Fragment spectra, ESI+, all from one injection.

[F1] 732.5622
732.5582 (0.08) C40H78NO10+ precursor
729.0024 (0.03)
715.5583 (0.03)
572.5275 (0.06) C34H70NO5+ loss of C6H8O5
571.5132 (0.25)
570.5081 (1.00) C34H68NO5+ loss of C6H10O5
570.3986 (0.03)
554.4995 (0.04)
553.4976 (0.10) C38H65O2+ loss of C2H13NO8
552.4988 (0.35) C34H66NO4+ loss of C6H12O6
534.4879 (0.11) C34H64NO3+ loss of C6H14O7
402.1838 (0.04)
298.2749 (0.12) C18H36NO2+
280.2637 (0.17) C18H34NO+
272.2580 (0.03)
263.2398 (0.07)
262.2518 (0.10) C18H32N+
175.1432 (0.03)
Call: Ion C40H78NO10+, likely [M+H]+ of C40H77NO10; structure open. (p = 0.94). Retention time: 11.3 min.

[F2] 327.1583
327.1584 (1.00) C20H23O4+ precursor
297.1136 (0.12) C18H17O4+ loss of C2H6
285.1118 (0.16) C17H17O4+ loss of C3H6
284.9128 (0.08)
271.0962 (0.31) C16H15O4+ loss of C4H8
263.8914 (0.08)
261.8945 (0.07)
260.0985 (0.07)
259.0974 (0.06) C15H15O4+ loss of C5H8
255.0665 (0.09) C15H11O4+ loss of C5H12
253.0865 (0.09) C16H13O3+ loss of C4H10O
251.9129 (0.06)
241.0484 (0.11) C14H9O4+ loss of C6H14
239.0698 (0.23) C15H11O3+ loss of C5H12O
225.0858 (0.08)
217.0510 (0.10)
171.0374 (0.07)
115.9622 (0.06)
Call: The ion is C20H23O4+. (p = 0.93). Retention time: 11.3 min.
Ranked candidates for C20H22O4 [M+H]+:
  Dentatin, C=CC(C)(C)c1c2c(c(OC)c3ccc(=O)oc13)C=CC(C)(C)O2, p=23%
  COc1cc(C=Cc2cc(O)c(CC=C(C)C)c(O)c2)ccc1O, p=8%
  C=CCc1cc(O)c(O)c(-c2cc(CC=C)cc(OC)c2OC)c1, p=6%
  C=CCc1cc(O)c(-c2c(O)cc(CC=C)cc2OC)c(OC)c1, p=3%
  none of these, p=60%

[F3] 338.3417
338.3418 (1.00) C22H44NO+ precursor
322.3156 (0.02)
321.3149 (0.10) C22H41O+ loss of NH3
303.3046 (0.03) C22H39+ loss of H2O + NH3
170.1544 (0.01) C10H20NO+ loss of C12H24
156.1370 (0.01) C9H18NO+ loss of C13H26
149.1327 (0.01) C11H17+ loss of C11H27NO
135.1166 (0.02) C10H15+
128.1060 (0.02) C7H14NO+
125.0950 (0.01) C8H13O+
121.1008 (0.01) C9H13+
114.0905 (0.02) C6H12NO+
111.1162 (0.02) C8H15+
109.1005 (0.01) C8H13+
100.0750 (0.01) C5H10NO+
97.1007 (0.03) C7H13+
95.0843 (0.01) C7H11+
83.0852 (0.03) C6H11+
Call: [M+H]+ of FA 22:1 amide, C22H43NO; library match, given at the level the spectrum supports. The chain is known only by its carbons and double bonds. Retention time: 11.4 min.

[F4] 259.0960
259.0955 (1.00) C15H15O4+ precursor
253.8965 (0.03)
244.0719 (0.04)
241.0813 (0.02)
236.8973 (0.02)
234.9002 (0.02)
229.0503 (0.29) C13H9O4+ loss of C2H6
227.0700 (0.04) C14H11O3+ loss of CH4O
217.0818 (0.05)
217.0464 (0.03)
216.0750 (0.03)
213.0531 (0.05) C13H9O3+ loss of C2H6O
206.0558 (0.04)
205.0479 (0.04) C11H9O4+ loss of C4H6
201.0504 (0.07)
189.0505 (0.04)
177.0544 (0.03) C10H9O3+ loss of C5H6O
161.0607 (0.05)
Call: The ion is C15H15O4+. (p = 0.99). Retention time: 11.4 min.
Ranked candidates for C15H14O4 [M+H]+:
  Xanthoxyletin, COc1c2c(cc3oc(=O)ccc13)OC(C)(C)C=C2, p=16%
  5-Methoxyseselin, COc1cc2c(c3oc(=O)ccc13)C=CC(C)(C)O2, p=6%
  Alloxanthoxyletin, COc1cc2oc(=O)ccc2c2c1C=CC(C)(C)O2, p=4%
  none of these, p=74%

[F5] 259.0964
259.0970 (1.00) C15H15O4+ precursor
244.0692 (0.04)
243.0685 (0.06)
241.0943 (0.03)
235.8902 (0.02)
231.1000 (0.02) C14H15O3+ loss of CO
230.9360 (0.02)
230.0557 (0.05)
229.0485 (0.12) C13H9O4+ loss of C2H6
227.0715 (0.12) C14H11O3+ loss of CH4O
226.0585 (0.03)
217.0480 (0.07) C12H9O4+ loss of C3H6
216.8970 (0.03)
205.0503 (0.13) C11H9O4+ loss of C4H6
203.0646 (0.02)
203.0347 (0.03) C11H7O4+ loss of C4H8
199.0718 (0.03)
189.0581 (0.02)
Call: The ion is C15H15O4+. (p = 1.00). Retention time: 11.5 min.

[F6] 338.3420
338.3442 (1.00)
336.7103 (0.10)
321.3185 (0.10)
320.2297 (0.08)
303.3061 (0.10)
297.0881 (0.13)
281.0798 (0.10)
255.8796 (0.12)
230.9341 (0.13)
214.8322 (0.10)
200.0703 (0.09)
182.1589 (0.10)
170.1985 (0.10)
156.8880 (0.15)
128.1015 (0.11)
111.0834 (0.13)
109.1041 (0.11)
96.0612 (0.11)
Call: Unknown. Retention time: 11.5 min.

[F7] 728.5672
728.5754 (0.11)
725.9893 (0.14)
725.5042 (0.21)
724.9987 (0.08)
711.5535 (0.28)
710.5597 (0.66) C41H76NO8+ loss of H2O
710.4812 (0.08)
599.5076 (0.11)
567.5156 (0.09) C39H67O2+ loss of C2H11NO7
549.5059 (0.27) C39H65O+ loss of C2H13NO8
548.5041 (0.49) C35H66NO3+ loss of C6H12O6
530.4886 (0.27)
295.2850 (0.10)
294.2766 (0.28) C19H36NO+
277.2759 (0.16)
276.2670 (1.00) C19H34N+
264.2686 (0.23) C18H34N+
259.2357 (0.11)
Call: Lipid HexCer 35:2;O3 (C41H77NO9, [M+H]+); chains and positions are not fixed. (p = 0.93). Retention time: 11.9 min.

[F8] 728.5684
725.4886 (0.06)
711.5596 (0.24)
710.5576 (0.50) C41H76NO8+ loss of H2O
599.4957 (0.06)
566.5079 (0.09) C35H68NO4+ loss of C6H10O5
549.5017 (0.09) C39H65O+ loss of C2H13NO8
548.5026 (0.27) C35H66NO3+ loss of C6H12O6
531.4933 (0.12)
530.4925 (0.27) C35H64NO2+ loss of C6H14O7
519.5029 (0.06)
518.4950 (0.07) C34H64NO2+
294.2790 (0.11) C19H36NO+
277.2717 (0.27)
276.2678 (1.00) C19H34N+
272.2605 (0.05)
265.2735 (0.08)
264.2694 (0.19) C18H34N+
259.2452 (0.08)
Call: Lipid HexCer 35:2;O3 (C41H77NO9, [M+H]+); chains and positions are not fixed. (p = 0.95). Retention time: 11.9 min.

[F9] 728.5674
725.5217 (0.08)
711.5621 (0.30)
710.5515 (0.88) C41H76NO8+ loss of H2O
599.4776 (0.06)
550.5060 (0.06)
549.5077 (0.23)
548.5070 (0.41)
532.5081 (0.07) C35H66NO2+ loss of C6H12O7
531.5001 (0.12)
530.4946 (0.11) C35H64NO2+ loss of C6H14O7
368.3173 (0.10) C22H42NO3+
294.2778 (0.10) C19H36NO+
277.2740 (0.27)
276.2678 (1.00) C19H34N+
272.2589 (0.13) C16H34NO2+
264.2662 (0.06) C18H34N+
252.1781 (0.13) C11H26NO5+
133.1039 (0.06)
Call: Lipid HexCer 35:2;O3 (C41H77NO9, [M+H]+); chains and positions are not fixed. (p = 0.94). Retention time: 12.0 min.

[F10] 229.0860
229.0850 (1.00) C14H13O3+ precursor
214.0627 (0.06)
213.0521 (0.06) C13H9O3+ loss of CH4
212.0814 (0.01)
211.0803 (0.01)
200.9805 (0.01)
187.0740 (0.03) C12H11O2+ loss of C2H2O
187.0383 (0.05) C11H7O3+ loss of C3H6
186.9787 (0.02)
185.9838 (0.01)
185.0621 (0.01)
175.0371 (0.11) C10H7O3+ loss of C4H6
173.0560 (0.01)
172.0505 (0.01)
163.9656 (0.01)
159.0441 (0.02) C10H7O2+ loss of C4H6O
155.0740 (0.01)
145.9488 (0.01)
Call: Ion C14H13O3+, likely [M+H]+ of C14H12O3; structure open. (p = 0.90). Retention time: 12.1 min.
Ranked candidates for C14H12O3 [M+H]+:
  Seselin, CC1(C)C=Cc2c(ccc3ccc(=O)oc23)O1, p=18%
  Xanthyletin, CC1(C)C=Cc2cc3ccc(=O)oc3cc2O1, p=11%
  none of these, p=71%

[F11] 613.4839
613.4832 (1.00) C39H65O5+ precursor
596.4711 (0.04)
595.4749 (0.11) C39H63O4+ loss of H2O
337.2716 (0.06) C21H37O3+
336.2619 (0.05)
335.2552 (0.20) C21H35O3+
333.2456 (0.04)
261.2250 (0.11)
259.2052 (0.09) C18H27O+
161.1329 (0.03) C12H17+
145.0989 (0.05)
131.0873 (0.05)
123.1173 (0.04) C9H15+
121.1007 (0.03) C9H13+
119.0860 (0.04) C9H11+
95.0853 (0.06) C7H11+
93.0669 (0.04)
81.0675 (0.03)
Call: Ion C39H65O5+, likely [M+H]+ of C39H64O5; structure open. Likely class: Glycerolipids. (p = 0.94). Retention time: 12.1 min.

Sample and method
Organism or sample type: Citrus sinensis
Instrument: maXis 4G
Preparation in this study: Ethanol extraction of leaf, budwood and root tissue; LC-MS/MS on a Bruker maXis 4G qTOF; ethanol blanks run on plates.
Extract: ethanol
Disease rating: 3
Setting: orchard grove
Genotype: rootstock Swingle
Health: Sick
Strain: Hamlin scion
Material: Roots
Data set: UCR citrus survivor study orchard samples 2016 2017
